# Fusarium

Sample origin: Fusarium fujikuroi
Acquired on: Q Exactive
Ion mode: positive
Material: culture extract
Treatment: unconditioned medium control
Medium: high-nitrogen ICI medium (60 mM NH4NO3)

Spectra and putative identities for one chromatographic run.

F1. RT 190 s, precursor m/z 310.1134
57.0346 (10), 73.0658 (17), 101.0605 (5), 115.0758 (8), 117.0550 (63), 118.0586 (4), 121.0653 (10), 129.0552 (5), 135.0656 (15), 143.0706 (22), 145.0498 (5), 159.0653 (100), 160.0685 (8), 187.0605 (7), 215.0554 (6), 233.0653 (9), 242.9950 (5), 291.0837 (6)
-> Likely formula C11H16O9 ([M+NH4]+, ion C11H20NO9+).
Peak formulas, by exact mass: 57.0346 C3H5O+; 73.0658 C4H9O+; 101.0605 C5H9O2+; 115.0758 C6H11O2+; 117.0550 C5H9O3+; 121.0653 C8H9O+; 129.0552 C6H9O3+; 135.0656 C5H11O4+; 145.0498 C6H9O4+; 159.0653 C7H11O4+; 187.0605 C8H11O5+; 215.0554 C9H11O6+ loss of C2H9NO3; 233.0653 C9H13O7+ loss of C2H7NO2

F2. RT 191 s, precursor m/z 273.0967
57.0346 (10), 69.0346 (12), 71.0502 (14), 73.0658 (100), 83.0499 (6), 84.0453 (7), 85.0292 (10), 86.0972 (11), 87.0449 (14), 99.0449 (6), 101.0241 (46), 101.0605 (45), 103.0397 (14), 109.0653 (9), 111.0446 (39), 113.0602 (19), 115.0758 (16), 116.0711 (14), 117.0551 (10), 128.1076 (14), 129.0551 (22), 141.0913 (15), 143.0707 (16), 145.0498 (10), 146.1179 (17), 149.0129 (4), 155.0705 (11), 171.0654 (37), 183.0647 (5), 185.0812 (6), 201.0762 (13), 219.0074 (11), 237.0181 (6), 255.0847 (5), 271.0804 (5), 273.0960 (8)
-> Formula only (level 4): ion C12H17O7+; adduct uncertain.
Peak formulas, by exact mass: 57.0346 C3H5O+; 69.0346 C4H5O+; 71.0502 C4H7O+; 73.0658 C4H9O+; 83.0499 C5H7O+; 85.0292 C4H5O2+; 87.0449 C4H7O2+; 99.0449 C5H7O2+; 101.0241 C4H5O3+; 101.0605 C5H9O2+; 103.0397 C4H7O3+; 109.0653 C7H9O+; 111.0446 C6H7O2+; 113.0602 C6H9O2+; 115.0758 C6H11O2+; 117.0551 C5H9O3+; 129.0551 C6H9O3+; 141.0913 C8H13O2+; 145.0498 C6H9O4+; 155.0705 C8H11O3+; 171.0654 C8H11O4+; 185.0812 C9H13O4+ loss of C3H4O3; 201.0762 C9H13O5+ loss of C3H4O2; 273.0960 precursor

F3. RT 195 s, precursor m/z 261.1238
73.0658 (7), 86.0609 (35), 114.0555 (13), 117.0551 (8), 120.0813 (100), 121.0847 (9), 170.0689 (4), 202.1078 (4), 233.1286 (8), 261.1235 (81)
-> The ion is C14H17N2O3+. Likely class: Carboxylic acids and derivatives.
Peak formulas, by exact mass: 73.0658 C4H9O+; 86.0609 C4H8NO+; 114.0555 C5H8NO2+; 117.0551 C5H9O3+; 120.0813 C8H10N+; 233.1286 C13H17N2O2+ loss of CO; 261.1235 precursor

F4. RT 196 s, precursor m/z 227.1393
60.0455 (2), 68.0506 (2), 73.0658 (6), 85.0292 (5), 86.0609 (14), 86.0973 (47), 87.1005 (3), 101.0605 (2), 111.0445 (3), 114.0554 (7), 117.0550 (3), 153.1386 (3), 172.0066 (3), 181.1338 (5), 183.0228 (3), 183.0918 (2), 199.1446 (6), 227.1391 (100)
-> Likely formula C11H18N2O3 ([M+H]+, ion C11H19N2O3+). Likely class: Carboxylic acids and derivatives.
Ranked candidates for C11H18N2O3 [M+H]+: CCC(C)C1NC(=O)C2C(O)CCN2C1=O 0.06; CC(C)CC1NC(=O)C2C(O)CCN2C1=O 0.04; not listed 0.90
Peak formulas, by exact mass: 60.0455 C2H6NO+; 68.0506 C4H6N+; 73.0658 C4H9O+; 85.0292 C4H5O2+; 86.0609 C4H8NO+; 86.0973 C5H12N+; 101.0605 C5H9O2+; 111.0445 C6H7O2+; 114.0554 C5H8NO2+; 117.0550 C5H9O3+; 153.1386 C9H17N2+ loss of C2H2O3; 181.1338 C10H17N2O+ loss of CH2O2; 199.1446 C10H19N2O2+ loss of CO; 227.1391 precursor

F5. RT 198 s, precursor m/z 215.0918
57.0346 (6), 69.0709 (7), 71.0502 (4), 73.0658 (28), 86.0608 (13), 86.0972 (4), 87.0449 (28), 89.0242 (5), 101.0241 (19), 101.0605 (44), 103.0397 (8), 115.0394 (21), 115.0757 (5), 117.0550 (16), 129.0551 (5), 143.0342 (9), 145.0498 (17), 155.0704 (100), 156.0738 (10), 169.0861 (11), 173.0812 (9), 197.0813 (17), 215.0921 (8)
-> Best ion formula, uncertain: C10H15O5+.
Peak formulas, by exact mass: 57.0346 C3H5O+; 69.0709 C5H9+; 71.0502 C4H7O+; 73.0658 C4H9O+; 87.0449 C4H7O2+; 89.0242 C3H5O3+; 101.0241 C4H5O3+; 101.0605 C5H9O2+; 103.0397 C4H7O3+; 115.0394 C5H7O3+; 115.0757 C6H11O2+; 117.0550 C5H9O3+ loss of C5H6O2; 129.0551 C6H9O3+ loss of C4H6O2; 143.0342 C6H7O4+ loss of C4H8O; 145.0498 C6H9O4+ loss of C4H6O; 155.0704 C8H11O3+ loss of C2H4O2; 169.0861 C9H13O3+ loss of CH2O2; 173.0812 C8H13O4+ loss of C2H2O; 197.0813 C10H13O4+ loss of H2O; 215.0921 precursor

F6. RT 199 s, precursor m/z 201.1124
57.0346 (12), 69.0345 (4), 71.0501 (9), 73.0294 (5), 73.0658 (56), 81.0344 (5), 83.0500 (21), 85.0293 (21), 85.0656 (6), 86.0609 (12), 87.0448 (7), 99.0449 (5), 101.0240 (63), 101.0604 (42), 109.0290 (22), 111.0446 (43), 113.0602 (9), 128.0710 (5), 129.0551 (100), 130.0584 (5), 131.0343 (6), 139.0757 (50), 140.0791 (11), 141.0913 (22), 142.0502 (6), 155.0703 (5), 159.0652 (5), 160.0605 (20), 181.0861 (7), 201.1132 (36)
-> The ion is C10H17O4+.
Ranked candidates for C10H16O4 [M+H]+: 1,6-dioxacyclododecane-7,12-dione, O=C1CCCCC(=O)OCCCCO1 0.10; not listed 0.90
Peak formulas, by exact mass: 57.0346 C3H5O+; 69.0345 C4H5O+; 71.0501 C4H7O+; 73.0294 C3H5O2+; 73.0658 C4H9O+; 81.0344 C5H5O+; 83.0500 C5H7O+; 85.0293 C4H5O2+; 85.0656 C5H9O+; 87.0448 C4H7O2+; 99.0449 C5H7O2+; 101.0240 C4H5O3+; 101.0604 C5H9O2+; 109.0290 C6H5O2+ loss of C4H12O2; 111.0446 C6H7O2+ loss of C4H10O2; 113.0602 C6H9O2+ loss of C4H8O2; 129.0551 C6H9O3+ loss of C4H8O; 131.0343 C5H7O4+ loss of C5H10; 139.0757 C8H11O2+ loss of C2H6O2; 141.0913 C8H13O2+ loss of C2H4O2; 155.0703 C8H11O3+ loss of C2H6O; 159.0652 C7H11O4+ loss of C3H6; 201.1132 precursor

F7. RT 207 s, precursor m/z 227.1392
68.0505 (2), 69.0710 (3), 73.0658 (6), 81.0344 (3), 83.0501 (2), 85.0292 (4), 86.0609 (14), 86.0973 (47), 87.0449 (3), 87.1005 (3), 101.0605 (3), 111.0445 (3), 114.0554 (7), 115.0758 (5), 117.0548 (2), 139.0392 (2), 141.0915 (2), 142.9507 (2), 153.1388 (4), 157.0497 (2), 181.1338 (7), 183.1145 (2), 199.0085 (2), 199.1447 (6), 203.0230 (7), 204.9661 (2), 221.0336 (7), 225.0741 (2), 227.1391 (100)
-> Likely formula C11H18N2O3 ([M+H]+, ion C11H19N2O3+). Likely class: Carboxylic acids and derivatives.
Ranked candidates for C11H18N2O3 [M+H]+: CCC(C)C1NC(=O)C2C(O)CCN2C1=O 0.06; CC(C)CC1NC(=O)C2C(O)CCN2C1=O 0.04; not listed 0.90
Peak formulas, by exact mass: 68.0505 C4H6N+; 69.0710 C5H9+; 73.0658 C4H9O+; 81.0344 C5H5O+; 83.0501 C5H7O+; 85.0292 C4H5O2+; 86.0609 C4H8NO+; 86.0973 C5H12N+; 87.0449 C4H7O2+; 101.0605 C5H9O2+; 111.0445 C6H7O2+; 114.0554 C5H8NO2+; 115.0758 C6H11O2+; 117.0548 C5H9O3+; 139.0392 C7H7O3+ loss of C4H12N2; 141.0915 C8H13O2+ loss of C3H6N2O; 153.1388 C9H17N2+ loss of C2H2O3; 181.1338 C10H17N2O+ loss of CH2O2; 183.1145 C9H15N2O2+ loss of C2H4O; 199.1447 C10H19N2O2+ loss of CO; 227.1391 precursor

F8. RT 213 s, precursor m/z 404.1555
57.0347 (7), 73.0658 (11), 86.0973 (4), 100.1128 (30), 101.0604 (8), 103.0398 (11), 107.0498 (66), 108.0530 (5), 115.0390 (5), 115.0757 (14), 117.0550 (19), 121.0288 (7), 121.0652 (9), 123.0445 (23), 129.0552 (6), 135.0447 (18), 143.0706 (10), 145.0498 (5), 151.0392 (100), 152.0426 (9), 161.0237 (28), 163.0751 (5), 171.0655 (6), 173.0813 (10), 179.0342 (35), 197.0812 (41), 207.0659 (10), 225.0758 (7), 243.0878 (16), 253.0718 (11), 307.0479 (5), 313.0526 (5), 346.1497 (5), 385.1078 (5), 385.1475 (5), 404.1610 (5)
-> The ion is best explained as C17H26NO10+.
Peak formulas, by exact mass: 57.0347 C3H5O+; 73.0658 C4H9O+; 101.0604 C5H9O2+; 103.0398 C4H7O3+; 107.0498 C7H7O+; 115.0390 C5H7O3+; 115.0757 C6H11O2+; 117.0550 C5H9O3+; 121.0288 C7H5O2+; 121.0652 C8H9O+; 123.0445 C7H7O2+; 129.0552 C6H9O3+; 135.0447 C8H7O2+; 145.0498 C6H9O4+; 151.0392 C8H7O3+; 161.0237 C9H5O3+; 163.0751 C10H11O2+; 171.0655 C8H11O4+; 173.0813 C8H13O4+; 179.0342 C9H7O4+; 197.0812 C10H13O4+; 207.0659 C11H11O4+; 225.0758 C11H13O5+; 243.0878 C11H15O6+; 253.0718 C12H13O6+; 346.1497 C15H24NO8+ loss of C2H2O2; 404.1610 precursor

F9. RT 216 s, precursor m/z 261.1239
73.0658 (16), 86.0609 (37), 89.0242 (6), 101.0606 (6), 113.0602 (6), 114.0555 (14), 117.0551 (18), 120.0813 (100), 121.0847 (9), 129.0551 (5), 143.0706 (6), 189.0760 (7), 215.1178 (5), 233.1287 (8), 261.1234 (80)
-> Likely formula C14H16N2O3 ([M+H]+, ion C14H17N2O3+). Likely class: Carboxylic acids and derivatives.
Ranked candidates for C14H16N2O3 [M+H]+: cyclo(Phe-4-Hyp), O=C1C(Cc2ccccc2)N=C(O)C2CC(O)CN12 0.21; cyclo(-L-Phe-D-6-Hyp), O=C1C(Cc2ccccc2)N=C(O)C2(O)CCCN12 0.16; not listed 0.63
Peak formulas, by exact mass: 73.0658 C4H9O+; 86.0609 C4H8NO+; 89.0242 C3H5O3+; 101.0606 C5H9O2+; 113.0602 C6H9O2+; 114.0555 C5H8NO2+; 117.0551 C5H9O3+; 120.0813 C8H10N+; 129.0551 C6H9O3+; 215.1178 C13H15N2O+ loss of CH2O2; 233.1287 C13H17N2O2+ loss of CO; 261.1234 precursor

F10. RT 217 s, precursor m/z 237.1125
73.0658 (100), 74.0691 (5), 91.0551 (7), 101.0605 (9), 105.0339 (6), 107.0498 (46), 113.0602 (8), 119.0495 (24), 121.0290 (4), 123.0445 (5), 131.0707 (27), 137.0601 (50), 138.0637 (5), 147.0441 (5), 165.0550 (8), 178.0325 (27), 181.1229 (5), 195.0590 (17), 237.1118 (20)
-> Likely formula C13H16O4 ([M+H]+, ion C13H17O4+).
Peak formulas, by exact mass: 73.0658 C4H9O+; 91.0551 C7H7+; 101.0605 C5H9O2+; 105.0339 C7H5O+; 107.0498 C7H7O+; 113.0602 C6H9O2+; 119.0495 C8H7O+; 121.0290 C7H5O2+; 123.0445 C7H7O2+; 131.0707 C6H11O3+; 137.0601 C8H9O2+; 147.0441 C9H7O2+ loss of C4H10O2; 165.0550 C9H9O3+ loss of C4H8O; 181.1229 C11H17O2+ loss of C2O2; 237.1118 precursor

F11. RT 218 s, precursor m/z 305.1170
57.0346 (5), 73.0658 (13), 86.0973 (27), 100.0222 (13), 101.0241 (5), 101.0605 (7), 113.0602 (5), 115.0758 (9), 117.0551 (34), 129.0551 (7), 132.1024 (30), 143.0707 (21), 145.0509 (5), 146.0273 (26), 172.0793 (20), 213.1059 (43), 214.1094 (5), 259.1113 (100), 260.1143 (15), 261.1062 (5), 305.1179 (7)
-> Likely formula C12H20N2O5S ([M+H]+, ion C12H21N2O5S+). Likely class: Carboxylic acids and derivatives.
Peak formulas, by exact mass: 57.0346 C3H5O+; 73.0658 C4H9O+; 86.0973 C5H12N+; 100.0222 C4H6NS+; 101.0605 C5H9O2+; 113.0602 C6H9O2+; 115.0758 C6H11O2+; 117.0551 C5H9O3+; 129.0551 C6H9O3+; 132.1024 C6H14NO2+; 145.0509 C6H9O4+; 146.0273 C5H8NO2S+; 172.0793 C8H14NOS+; 213.1059 C10H17N2OS+ loss of C2H4O4; 259.1113 C11H19N2O3S+ loss of CH2O2; 305.1179 precursor

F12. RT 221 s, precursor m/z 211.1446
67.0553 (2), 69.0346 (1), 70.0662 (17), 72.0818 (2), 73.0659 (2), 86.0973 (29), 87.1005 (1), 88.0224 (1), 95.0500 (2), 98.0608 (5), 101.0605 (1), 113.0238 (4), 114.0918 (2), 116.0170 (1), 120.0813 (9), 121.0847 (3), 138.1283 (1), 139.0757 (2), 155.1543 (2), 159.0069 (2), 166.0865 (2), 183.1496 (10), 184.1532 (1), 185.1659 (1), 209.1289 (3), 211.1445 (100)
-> Tentative: Cyclo(proline-leucine) (C11H18N2O2, [M+H]+), CC(C)CC1NC(=O)C2CCCN2C1=O, or a close isomer. (Carboxylic acids and derivatives).
Peak formulas, by exact mass: 70.0662 C4H8N+; 86.0973 C5H12N+; 98.0608 C5H8NO+; 114.0918 C6H12NO+ loss of C5H7NO; 138.1283 C9H16N+ loss of C2H3NO2; 155.1543 C9H19N2+ loss of C2O2; 183.1496 C10H19N2O+ loss of CO; 211.1445 precursor

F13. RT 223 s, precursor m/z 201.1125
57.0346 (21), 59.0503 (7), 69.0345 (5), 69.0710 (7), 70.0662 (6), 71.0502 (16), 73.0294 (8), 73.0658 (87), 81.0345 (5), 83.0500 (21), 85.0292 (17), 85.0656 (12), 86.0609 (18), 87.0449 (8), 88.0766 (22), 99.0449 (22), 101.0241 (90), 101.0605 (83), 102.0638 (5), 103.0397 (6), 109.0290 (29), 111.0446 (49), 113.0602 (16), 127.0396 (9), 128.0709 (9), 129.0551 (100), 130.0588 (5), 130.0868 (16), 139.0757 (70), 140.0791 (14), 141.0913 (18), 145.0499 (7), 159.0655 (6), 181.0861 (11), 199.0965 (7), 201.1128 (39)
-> The ion is C10H17O4+.
Peak formulas, by exact mass: 57.0346 C3H5O+; 59.0503 C3H7O+; 69.0345 C4H5O+; 69.0710 C5H9+; 71.0502 C4H7O+; 73.0294 C3H5O2+; 73.0658 C4H9O+; 81.0345 C5H5O+; 83.0500 C5H7O+; 85.0292 C4H5O2+; 85.0656 C5H9O+; 87.0449 C4H7O2+; 99.0449 C5H7O2+; 101.0241 C4H5O3+; 101.0605 C5H9O2+; 103.0397 C4H7O3+ loss of C6H10O; 109.0290 C6H5O2+ loss of C4H12O2; 111.0446 C6H7O2+ loss of C4H10O2; 113.0602 C6H9O2+ loss of C4H8O2; 127.0396 C6H7O3+ loss of C4H10O; 129.0551 C6H9O3+ loss of C4H8O; 139.0757 C8H11O2+ loss of C2H6O2; 141.0913 C8H13O2+ loss of C2H4O2; 145.0499 C6H9O4+ loss of C4H8; 159.0655 C7H11O4+ loss of C3H6; 201.1128 precursor

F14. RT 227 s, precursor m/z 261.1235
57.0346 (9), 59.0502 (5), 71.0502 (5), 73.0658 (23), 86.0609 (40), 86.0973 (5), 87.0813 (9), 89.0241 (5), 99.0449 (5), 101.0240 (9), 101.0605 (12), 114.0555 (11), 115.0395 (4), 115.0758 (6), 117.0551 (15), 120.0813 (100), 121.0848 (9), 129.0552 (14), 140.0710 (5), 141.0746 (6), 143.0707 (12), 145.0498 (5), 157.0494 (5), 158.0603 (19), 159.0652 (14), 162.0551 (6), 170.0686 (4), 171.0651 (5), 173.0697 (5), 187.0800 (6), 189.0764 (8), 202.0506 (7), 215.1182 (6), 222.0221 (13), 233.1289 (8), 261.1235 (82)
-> Likely formula C14H16N2O3 ([M+H]+, ion C14H17N2O3+). Likely class: Carboxylic acids and derivatives.
Ranked candidates for C14H16N2O3 [M+H]+: cyclo(Phe-4-Hyp), O=C1C(Cc2ccccc2)N=C(O)C2CC(O)CN12 0.20; cyclo(-L-Phe-D-6-Hyp), O=C1C(Cc2ccccc2)N=C(O)C2(O)CCCN12 0.16; not listed 0.64
Peak formulas, by exact mass: 57.0346 C3H5O+; 59.0502 C3H7O+; 71.0502 C4H7O+; 73.0658 C4H9O+; 86.0609 C4H8NO+; 86.0973 C5H12N+; 87.0813 C5H11O+; 89.0241 C3H5O3+; 99.0449 C5H7O2+; 101.0240 C4H5O3+; 101.0605 C5H9O2+; 114.0555 C5H8NO2+; 115.0395 C5H7O3+; 115.0758 C6H11O2+; 117.0551 C5H9O3+; 120.0813 C8H10N+; 129.0552 C6H9O3+; 140.0710 C7H10NO2+; 158.0603 C10H8NO+; 162.0551 C9H8NO2+ loss of C5H9NO; 202.0506 C11H8NO3+ loss of C3H9N; 215.1182 C13H15N2O+ loss of CH2O2; 233.1289 C13H17N2O2+ loss of CO; 261.1235 precursor

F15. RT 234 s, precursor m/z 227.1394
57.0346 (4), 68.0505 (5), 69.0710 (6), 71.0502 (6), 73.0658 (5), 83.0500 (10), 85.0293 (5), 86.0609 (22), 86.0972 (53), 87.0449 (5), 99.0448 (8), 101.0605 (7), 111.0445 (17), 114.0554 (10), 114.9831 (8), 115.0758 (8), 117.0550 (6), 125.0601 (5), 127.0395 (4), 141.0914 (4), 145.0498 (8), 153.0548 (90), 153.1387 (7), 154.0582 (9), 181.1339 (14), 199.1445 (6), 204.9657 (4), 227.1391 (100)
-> Likely formula C11H18N2O3 ([M+H]+, ion C11H19N2O3+). Likely class: Carboxylic acids and derivatives.
Ranked candidates for C11H18N2O3 [M+H]+: CCC(C)C1NC(=O)C2C(O)CCN2C1=O 0.06; CCC(C)C1NC(=O)C2CC(O)CN2C1=O 0.05; CCC(C)C1NC(=O)C2CCC(O)N2C1=O 0.03; not listed 0.86
Peak formulas, by exact mass: 57.0346 C3H5O+; 68.0505 C4H6N+; 69.0710 C5H9+; 71.0502 C4H7O+; 73.0658 C4H9O+; 83.0500 C5H7O+; 85.0293 C4H5O2+; 86.0609 C4H8NO+; 86.0972 C5H12N+; 87.0449 C4H7O2+; 99.0448 C5H7O2+; 101.0605 C5H9O2+; 111.0445 C6H7O2+; 114.0554 C5H8NO2+; 115.0758 C6H11O2+; 117.0550 C5H9O3+; 125.0601 C7H9O2+; 127.0395 C6H7O3+; 141.0914 C8H13O2+ loss of C3H6N2O; 153.0548 C8H9O3+ loss of C3H10N2; 153.1387 C9H17N2+ loss of C2H2O3; 181.1339 C10H17N2O+ loss of CH2O2; 199.1445 C10H19N2O2+ loss of CO; 227.1391 precursor

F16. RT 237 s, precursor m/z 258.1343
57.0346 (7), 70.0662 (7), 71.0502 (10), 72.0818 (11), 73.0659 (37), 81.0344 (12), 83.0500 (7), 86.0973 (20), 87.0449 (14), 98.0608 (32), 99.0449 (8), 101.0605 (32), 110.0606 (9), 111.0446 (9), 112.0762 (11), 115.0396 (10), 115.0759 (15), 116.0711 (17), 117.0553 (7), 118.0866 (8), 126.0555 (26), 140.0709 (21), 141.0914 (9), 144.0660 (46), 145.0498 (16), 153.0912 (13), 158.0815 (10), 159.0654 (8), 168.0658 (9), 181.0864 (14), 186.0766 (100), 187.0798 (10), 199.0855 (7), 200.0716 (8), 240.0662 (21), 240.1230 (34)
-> Best ion formula, uncertain: C12H20NO5+.
Peak formulas, by exact mass: 57.0346 C3H5O+; 70.0662 C4H8N+; 71.0502 C4H7O+; 72.0818 C4H10N+; 73.0659 C4H9O+; 81.0344 C5H5O+; 83.0500 C5H7O+; 86.0973 C5H12N+; 87.0449 C4H7O2+; 98.0608 C5H8NO+; 99.0449 C5H7O2+; 101.0605 C5H9O2+; 110.0606 C6H8NO+; 111.0446 C6H7O2+; 112.0762 C6H10NO+; 115.0396 C5H7O3+; 115.0759 C6H11O2+; 116.0711 C5H10NO2+; 117.0553 C5H9O3+; 118.0866 C5H12NO2+; 126.0555 C6H8NO2+; 140.0709 C7H10NO2+; 141.0914 C8H13O2+; 144.0660 C6H10NO3+; 145.0498 C6H9O4+; 153.0912 C9H13O2+; 158.0815 C7H12NO3+; 159.0654 C7H11O4+ loss of C5H9NO; 168.0658 C8H10NO3+ loss of C4H10O2; 181.0864 C10H13O3+ loss of C2H7NO2; 186.0766 C8H12NO4+ loss of C4H8O; 240.1230 C12H18NO4+ loss of H2O

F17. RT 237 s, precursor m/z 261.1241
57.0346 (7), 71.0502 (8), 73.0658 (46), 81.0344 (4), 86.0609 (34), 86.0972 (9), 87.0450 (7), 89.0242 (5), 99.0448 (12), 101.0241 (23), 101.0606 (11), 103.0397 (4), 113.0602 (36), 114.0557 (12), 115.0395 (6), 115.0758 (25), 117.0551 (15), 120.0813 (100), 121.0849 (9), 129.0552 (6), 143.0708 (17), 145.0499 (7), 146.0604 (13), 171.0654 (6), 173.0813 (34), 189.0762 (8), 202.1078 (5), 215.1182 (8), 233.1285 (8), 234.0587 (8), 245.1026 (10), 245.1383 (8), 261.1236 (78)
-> Likely formula C14H16N2O3 ([M+H]+, ion C14H17N2O3+). Likely class: Carboxylic acids and derivatives.
Ranked candidates for C14H16N2O3 [M+H]+: cyclo(Phe-4-Hyp), O=C1C(Cc2ccccc2)N=C(O)C2CC(O)CN12 0.13; cyclo(-L-Phe-D-6-Hyp), O=C1C(Cc2ccccc2)N=C(O)C2(O)CCCN12 0.13; not listed 0.74
Peak formulas, by exact mass: 57.0346 C3H5O+; 71.0502 C4H7O+; 73.0658 C4H9O+; 81.0344 C5H5O+; 86.0609 C4H8NO+; 86.0972 C5H12N+; 87.0450 C4H7O2+; 89.0242 C3H5O3+; 99.0448 C5H7O2+; 101.0241 C4H5O3+; 101.0606 C5H9O2+; 103.0397 C4H7O3+; 113.0602 C6H9O2+; 114.0557 C5H8NO2+; 115.0395 C5H7O3+; 115.0758 C6H11O2+; 117.0551 C5H9O3+; 120.0813 C8H10N+; 129.0552 C6H9O3+; 146.0604 C9H8NO+; 215.1182 C13H15N2O+ loss of CH2O2; 233.1285 C13H17N2O2+ loss of CO; 261.1236 precursor

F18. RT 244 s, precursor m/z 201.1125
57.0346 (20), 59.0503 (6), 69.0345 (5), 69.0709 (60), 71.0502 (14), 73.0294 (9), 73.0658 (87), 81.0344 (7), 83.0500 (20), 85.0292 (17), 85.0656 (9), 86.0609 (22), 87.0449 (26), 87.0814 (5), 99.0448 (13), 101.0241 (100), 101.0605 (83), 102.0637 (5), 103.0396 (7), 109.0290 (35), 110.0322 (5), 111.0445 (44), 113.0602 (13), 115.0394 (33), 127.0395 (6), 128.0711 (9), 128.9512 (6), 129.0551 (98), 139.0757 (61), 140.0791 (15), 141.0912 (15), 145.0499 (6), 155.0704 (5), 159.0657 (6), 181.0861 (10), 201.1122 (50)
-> The ion is C10H17O4+.
Peak formulas, by exact mass: 57.0346 C3H5O+; 59.0503 C3H7O+; 69.0345 C4H5O+; 69.0709 C5H9+; 71.0502 C4H7O+; 73.0294 C3H5O2+; 73.0658 C4H9O+; 81.0344 C5H5O+; 83.0500 C5H7O+; 85.0292 C4H5O2+; 85.0656 C5H9O+; 87.0449 C4H7O2+; 87.0814 C5H11O+; 99.0448 C5H7O2+; 101.0241 C4H5O3+; 101.0605 C5H9O2+; 103.0396 C4H7O3+ loss of C6H10O; 109.0290 C6H5O2+ loss of C4H12O2; 111.0445 C6H7O2+ loss of C4H10O2; 113.0602 C6H9O2+ loss of C4H8O2; 115.0394 C5H7O3+ loss of C5H10O; 127.0395 C6H7O3+ loss of C4H10O; 129.0551 C6H9O3+ loss of C4H8O; 139.0757 C8H11O2+ loss of C2H6O2; 141.0912 C8H13O2+ loss of C2H4O2; 145.0499 C6H9O4+ loss of C4H8; 155.0704 C8H11O3+ loss of C2H6O; 159.0657 C7H11O4+ loss of C3H6; 201.1122 precursor
